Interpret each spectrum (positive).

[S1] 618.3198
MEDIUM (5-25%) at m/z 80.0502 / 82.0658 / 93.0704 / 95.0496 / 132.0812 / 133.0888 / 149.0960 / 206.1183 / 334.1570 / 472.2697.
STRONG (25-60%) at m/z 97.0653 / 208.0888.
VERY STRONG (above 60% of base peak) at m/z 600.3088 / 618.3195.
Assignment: Ion C33H49NO8P+; neutral C33H48NO8P, RDBE 11; structure open. tR 9.7 min.
Peak assignments: 80.0502: C5H6N+; 82.0658: C5H8N+; 93.0704: C7H9+; 95.0496: C6H7O+; 97.0653: C6H9O+; 132.0812: C9H10N+; 149.0960: C10H13O+; 206.1183: C12H16NO2+; 334.1570: C18H25NO3P+; 600.3088: C33H47NO7P+; 618.3195: C33H49NO8P+ (precursor)

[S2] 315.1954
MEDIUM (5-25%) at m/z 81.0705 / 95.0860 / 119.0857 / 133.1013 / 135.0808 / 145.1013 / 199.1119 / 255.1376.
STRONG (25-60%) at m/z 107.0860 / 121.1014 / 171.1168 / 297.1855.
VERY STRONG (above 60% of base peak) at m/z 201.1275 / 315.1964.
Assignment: Ion formula C20H27O3+; adduct and structure open. tR 9.8 min.
Peak assignments: 81.0705: C6H9+; 95.0860: C7H11+; 107.0860: C8H11+; 119.0857: C9H11+; 121.1014: C9H13+; 135.0808: C9H11O+; 171.1168: C13H15+; 199.1119: C14H15O+; 201.1275: C14H17O+; 255.1376: C17H19O2+; 297.1855: C20H25O2+; 315.1964: C20H27O3+ (precursor)

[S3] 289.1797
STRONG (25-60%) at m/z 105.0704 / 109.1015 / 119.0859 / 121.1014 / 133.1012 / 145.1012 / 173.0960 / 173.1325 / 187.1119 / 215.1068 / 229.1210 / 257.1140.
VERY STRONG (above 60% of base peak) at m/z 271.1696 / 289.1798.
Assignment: Ion formula C18H25O3+; adduct and structure open. tR 9.7 min.
Peak assignments: 105.0704: C8H9+; 109.1015: C8H13+; 119.0859: C9H11+; 121.1014: C9H13+; 173.0960: C12H13O+; 173.1325: C13H17+; 187.1119: C13H15O+; 215.1068: C14H15O2+; 271.1696: C18H23O2+; 289.1798: C18H25O3+ (precursor)

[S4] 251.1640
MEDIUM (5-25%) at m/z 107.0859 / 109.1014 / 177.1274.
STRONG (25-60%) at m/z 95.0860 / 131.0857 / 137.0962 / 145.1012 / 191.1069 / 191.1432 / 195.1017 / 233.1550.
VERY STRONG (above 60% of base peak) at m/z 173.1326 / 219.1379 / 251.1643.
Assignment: Likely formula C15H22O3 ([M+H]+, ion C15H23O3+). tR 9.7 min.
Peak assignments: 95.0860: C7H11+; 107.0859: C8H11+; 109.1014: C8H13+; 131.0857: C10H11+; 137.0962: C9H13O+; 173.1326: C13H17+; 177.1274: C12H17O+; 191.1069: C12H15O2+; 191.1432: C13H19O+; 195.1017: C11H15O3+; 219.1379: C14H19O2+; 251.1643: C15H23O3+ (precursor)

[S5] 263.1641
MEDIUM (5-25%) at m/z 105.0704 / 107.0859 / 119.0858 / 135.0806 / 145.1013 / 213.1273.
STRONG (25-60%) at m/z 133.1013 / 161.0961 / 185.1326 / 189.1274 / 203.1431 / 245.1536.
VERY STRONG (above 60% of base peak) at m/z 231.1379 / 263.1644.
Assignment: Ion formula C16H23O3+; adduct and structure open. tR 9.8 min.
Peak assignments: 105.0704: C8H9+; 107.0859: C8H11+; 119.0858: C9H11+; 135.0806: C9H11O+; 161.0961: C11H13O+; 185.1326: C14H17+; 189.1274: C13H17O+; 203.1431: C14H19O+; 213.1273: C15H17O+; 231.1379: C15H19O2+; 245.1536: C16H21O2+; 263.1644: C16H23O3+ (precursor)

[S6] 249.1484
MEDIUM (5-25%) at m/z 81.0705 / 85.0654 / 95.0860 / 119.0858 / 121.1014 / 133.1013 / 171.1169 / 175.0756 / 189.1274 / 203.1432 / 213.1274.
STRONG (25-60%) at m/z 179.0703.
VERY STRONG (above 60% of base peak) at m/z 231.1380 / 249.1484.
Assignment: Likely formula C15H20O3 ([M+H]+, ion C15H21O3+). tR 9.7 min.
Peak assignments: 81.0705: C6H9+; 85.0654: C5H9O+; 95.0860: C7H11+; 119.0858: C9H11+; 121.1014: C9H13+; 171.1169: C13H15+; 175.0756: C11H11O2+; 179.0703: C10H11O3+; 189.1274: C13H17O+; 203.1432: C14H19O+; 213.1274: C15H17O+; 231.1380: C15H19O2+; 249.1484: C15H21O3+ (precursor)

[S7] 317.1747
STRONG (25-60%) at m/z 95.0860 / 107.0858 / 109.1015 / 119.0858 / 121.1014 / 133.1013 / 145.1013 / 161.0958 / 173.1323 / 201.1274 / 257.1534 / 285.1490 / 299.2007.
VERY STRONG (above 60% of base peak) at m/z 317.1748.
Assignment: Ion formula C19H25O4+; adduct and structure open. tR 9.9 min.
Peak assignments: 95.0860: C7H11+; 107.0858: C8H11+; 109.1015: C8H13+; 119.0858: C9H11+; 121.1014: C9H13+; 161.0958: C11H13O+; 173.1323: C13H17+; 201.1274: C14H17O+; 257.1534: C17H21O2+; 285.1490: C18H21O3+; 317.1748: C19H25O4+ (precursor)

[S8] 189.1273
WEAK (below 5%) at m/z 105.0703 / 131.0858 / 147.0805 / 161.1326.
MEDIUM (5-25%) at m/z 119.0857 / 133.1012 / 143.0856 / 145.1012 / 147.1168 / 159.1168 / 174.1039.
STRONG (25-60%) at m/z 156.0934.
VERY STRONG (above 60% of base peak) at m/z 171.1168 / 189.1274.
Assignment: Ion formula C13H17O+; adduct and structure open. tR 9.8 min.
Peak assignments: 105.0703: C8H9+; 119.0857: C9H11+; 143.0856: C11H11+; 147.0805: C10H11O+; 147.1168: C11H15+; 156.0934: C12H12+•; 159.1168: C12H15+; 161.1326: C12H17+; 171.1168: C13H15+; 189.1274: C13H17O+ (precursor)

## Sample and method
Source given for the study: environmental samples
Mass spectrometer: Q Exactive
Preparation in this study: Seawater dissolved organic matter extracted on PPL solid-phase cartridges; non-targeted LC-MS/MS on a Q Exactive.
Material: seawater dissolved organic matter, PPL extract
Extract: PPL solid-phase extraction
Setting: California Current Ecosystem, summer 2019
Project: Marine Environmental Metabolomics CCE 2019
